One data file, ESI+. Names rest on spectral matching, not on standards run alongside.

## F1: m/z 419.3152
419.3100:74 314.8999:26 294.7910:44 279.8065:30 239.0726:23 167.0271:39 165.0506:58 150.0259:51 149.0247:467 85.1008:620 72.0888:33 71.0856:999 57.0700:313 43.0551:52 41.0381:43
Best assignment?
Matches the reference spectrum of Bis(3,5,5-trimethylhexyl) phthalate. Formula C26H42O4, ion [M+H]+, structure C(=O)(OCCC(C)CC(C)(C)C)c1ccccc1C(=O)OCCC(C)CC(C)(C)C. Regioisomers cannot be ruled out by MS2. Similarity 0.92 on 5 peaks.
Peak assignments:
- 419.3100 C26H43O4+ (precursor)
- 85.1008 C6H13+
- 71.0856 C5H11+
- 57.0700 C4H9+
- 43.0551 C3H7+

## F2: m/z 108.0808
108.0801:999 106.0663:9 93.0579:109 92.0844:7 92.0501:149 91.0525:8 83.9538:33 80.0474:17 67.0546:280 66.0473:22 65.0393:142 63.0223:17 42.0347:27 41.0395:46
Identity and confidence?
[M+H]+, C7H9N, Cc1cccc(C)n1, 2,6-Dimethylpyridine [level 2]. (Organoheterocyclic compounds > Pyridines and derivatives). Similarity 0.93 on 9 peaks.
Peak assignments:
- 108.0801 C7H10N+ (precursor)
- 93.0579 C6H7N+•
- 92.0501 C6H6N+ loss of CH4
- 67.0546 C5H7+ loss of C2H3N
- 65.0393 C5H5+ loss of C2H5N
- 42.0347 C2H4N+ loss of C5H6

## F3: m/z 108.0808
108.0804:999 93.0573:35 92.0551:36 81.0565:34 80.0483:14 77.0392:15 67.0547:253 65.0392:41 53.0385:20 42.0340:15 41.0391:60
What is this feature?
Composition C7H10N+; not identified further. Likely class: Pyridines and derivatives. Confidence 1.00.
Peak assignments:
- 108.0804 C7H10N+ (precursor)
- 93.0573 C6H7N+•
- 80.0483 C5H6N+ loss of C2H4
- 77.0392 C6H5+ loss of CH5N
- 67.0547 C5H7+ loss of C2H3N
- 65.0392 C5H5+ loss of C2H5N
- 53.0385 C4H5+ loss of C3H5N
- 42.0340 C2H4N+ loss of C5H6
- 41.0391 C3H5+ loss of C4H5N

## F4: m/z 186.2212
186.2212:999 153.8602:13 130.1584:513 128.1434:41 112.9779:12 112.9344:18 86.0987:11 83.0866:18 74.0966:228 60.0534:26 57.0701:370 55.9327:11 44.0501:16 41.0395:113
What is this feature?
Composition C12H28N+; not identified further. Likely class: Organonitrogen compounds. Confidence 1.00.
Peak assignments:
- 186.2212 C12H28N+ (precursor)
- 130.1584 C8H20N+ loss of C4H8
- 128.1434 C8H18N+ loss of C4H10
- 74.0966 C4H12N+
- 57.0701 C4H9+
- 41.0395 C3H5+

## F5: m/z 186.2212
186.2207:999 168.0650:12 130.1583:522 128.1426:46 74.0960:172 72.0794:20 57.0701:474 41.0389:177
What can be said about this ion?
[M+H]+ of Tributylamine (C12H27N); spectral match. CCCCN(CCCC)CCCC. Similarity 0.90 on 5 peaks.
Peak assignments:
- 186.2207 C12H28N+ (precursor)
- 130.1583 C8H20N+ loss of C4H8
- 128.1426 C8H18N+ loss of C4H10
- 74.0960 C4H12N+
- 57.0701 C4H9+

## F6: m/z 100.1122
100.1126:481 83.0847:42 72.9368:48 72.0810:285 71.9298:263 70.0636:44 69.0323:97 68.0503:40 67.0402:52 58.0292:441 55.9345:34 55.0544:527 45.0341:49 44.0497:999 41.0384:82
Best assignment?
C6H14N+; most likely C6H13N as [M+H]+. No structure assigned. Confidence 0.97.
Peak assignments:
- 100.1126 C6H14N+ (precursor)
- 83.0847 C6H11+ loss of NH3
- 72.0810 C4H10N+ loss of C2H4
- 55.0544 C4H7+ loss of C2H7N
- 44.0497 C2H6N+ loss of C4H8
- 41.0384 C3H5+ loss of C3H9N
Chance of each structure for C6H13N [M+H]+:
- CC1CCCCN1, p=13%
- Cyclohexylamine, NC1CCCCC1, p=6%
- 2,5-dimethylpyrrolidine, CC1CCC(C)N1, p=3%
- none of these, p=78%

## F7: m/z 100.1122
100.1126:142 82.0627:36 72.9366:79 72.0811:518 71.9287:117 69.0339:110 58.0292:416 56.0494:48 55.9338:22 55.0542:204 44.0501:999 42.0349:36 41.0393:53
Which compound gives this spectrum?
C6H14N+; most likely C6H13N as [M+H]+. No structure assigned. Confidence 0.97.
Peak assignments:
- 100.1126 C6H14N+ (precursor)
- 72.0811 C4H10N+ loss of C2H4
- 56.0494 C3H6N+ loss of C3H8
- 55.0542 C4H7+ loss of C2H7N
- 44.0501 C2H6N+ loss of C4H8
- 41.0393 C3H5+ loss of C3H9N
Chance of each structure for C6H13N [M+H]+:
- CC1CCCCN1, p=13%
- Cyclohexylamine, NC1CCCCC1, p=6%
- 2,5-dimethylpyrrolidine, CC1CCC(C)N1, p=3%
- none of these, p=78%

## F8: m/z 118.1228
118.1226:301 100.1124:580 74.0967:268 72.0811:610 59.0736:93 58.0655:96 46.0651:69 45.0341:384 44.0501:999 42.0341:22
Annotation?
[M+H]+ of N,N-Diethylethanolamine (C6H15NO); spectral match. C(O)CN(CC)CC. (Organic nitrogen compounds / Organonitrogen compounds). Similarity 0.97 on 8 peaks.
Peak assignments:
- 118.1226 C6H16NO+ (precursor)
- 100.1124 C6H14N+ loss of H2O
- 74.0967 C4H12N+ loss of C2H4O
- 72.0811 C4H10N+ loss of C2H6O
- 58.0655 C3H8N+ loss of C3H8O
- 46.0651 C2H8N+ loss of C4H8O
- 45.0341 C2H5O+ loss of C4H11N
- 44.0501 C2H6N+ loss of C4H10O

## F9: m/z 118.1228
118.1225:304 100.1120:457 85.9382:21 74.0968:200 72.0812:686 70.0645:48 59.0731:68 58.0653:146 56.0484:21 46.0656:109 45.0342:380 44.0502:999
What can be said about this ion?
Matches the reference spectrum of N,N-Diethylethanolamine. Formula C6H15NO, ion [M+H]+, structure C(C)N(CC)CCO. Class: Organic nitrogen compounds > Organonitrogen compounds. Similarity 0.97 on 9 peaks.
Peak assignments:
- 118.1225 C6H16NO+ (precursor)
- 100.1120 C6H14N+ loss of H2O
- 74.0968 C4H12N+ loss of C2H4O
- 72.0812 C4H10N+ loss of C2H6O
- 70.0645 C4H8N+ loss of C2H8O
- 58.0653 C3H8N+ loss of C3H8O
- 56.0484 C3H6N+ loss of C3H10O
- 46.0656 C2H8N+ loss of C4H8O
- 45.0342 C2H5O+ loss of C4H11N
- 44.0502 C2H6N+ loss of C4H10O

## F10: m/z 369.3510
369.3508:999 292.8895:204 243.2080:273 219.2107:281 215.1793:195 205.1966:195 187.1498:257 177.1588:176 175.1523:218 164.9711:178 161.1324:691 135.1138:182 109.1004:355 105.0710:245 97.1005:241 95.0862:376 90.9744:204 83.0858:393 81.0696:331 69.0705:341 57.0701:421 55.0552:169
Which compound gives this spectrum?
Composition C27H45+; not identified further. Confidence 0.95.
Peak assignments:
- 369.3508 C27H45+ (precursor)
- 219.2107 C16H27+
- 215.1793 C16H23+
- 161.1324 C12H17+
- 109.1004 C8H13+
- 97.1005 C7H13+
- 95.0862 C7H11+
- 83.0858 C6H11+
- 81.0696 C6H9+
- 69.0705 C5H9+
- 57.0701 C4H9+
Chance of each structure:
- CC(C)CCCC(C)C1CCC2C3=C(CCC21C)C1(C)CCCCC1=CC3 as [M+H]+, p=26%
- Cholesterol, CC(C)CCCC(C)C1CCC2C3CC=C4CC(O)CCC4(C)C3CCC12C as [M+H-H2O]+, p=8%
- none of these, p=66%

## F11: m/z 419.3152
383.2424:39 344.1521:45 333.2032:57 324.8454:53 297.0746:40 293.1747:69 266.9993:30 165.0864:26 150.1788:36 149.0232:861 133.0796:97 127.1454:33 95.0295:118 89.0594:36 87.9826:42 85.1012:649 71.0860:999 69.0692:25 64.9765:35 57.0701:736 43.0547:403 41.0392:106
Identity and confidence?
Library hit: Bis(3,5,5-trimethylhexyl) phthalate; C26H42O4; [M+H]+; CC(CCOC(=O)c1ccccc1C(=O)OCCC(C)CC(C)(C)C)CC(C)(C)C. The isomer Diisononyl phthalate (CC(C)CCCCCCOC(=O)c1ccccc1C(=O)OCCCCCCC(C)C) fits about as well. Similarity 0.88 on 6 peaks.
Peak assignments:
- 149.0232 C8H5O3+
- 85.1012 C6H13+
- 71.0860 C5H11+
- 57.0701 C4H9+
- 43.0547 C3H7+

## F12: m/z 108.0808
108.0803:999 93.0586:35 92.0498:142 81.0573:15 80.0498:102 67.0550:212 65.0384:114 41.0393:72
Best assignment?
2,6-Dimethylpyridine, C7H9N, [M+H]+, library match (level 2). SMILES Cc1cccc(C)n1. (Organoheterocyclic compounds > Pyridines and derivatives). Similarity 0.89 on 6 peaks.
Peak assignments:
- 108.0803 C7H10N+ (precursor)
- 92.0498 C6H6N+ loss of CH4
- 80.0498 C5H6N+ loss of C2H4
- 67.0550 C5H7+ loss of C2H3N
- 65.0384 C5H5+ loss of C2H5N
- 41.0393 C3H5+ loss of C4H5N

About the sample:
Species: Homo sapiens
Instrument: 6545 Q-TOF LC/MS
Study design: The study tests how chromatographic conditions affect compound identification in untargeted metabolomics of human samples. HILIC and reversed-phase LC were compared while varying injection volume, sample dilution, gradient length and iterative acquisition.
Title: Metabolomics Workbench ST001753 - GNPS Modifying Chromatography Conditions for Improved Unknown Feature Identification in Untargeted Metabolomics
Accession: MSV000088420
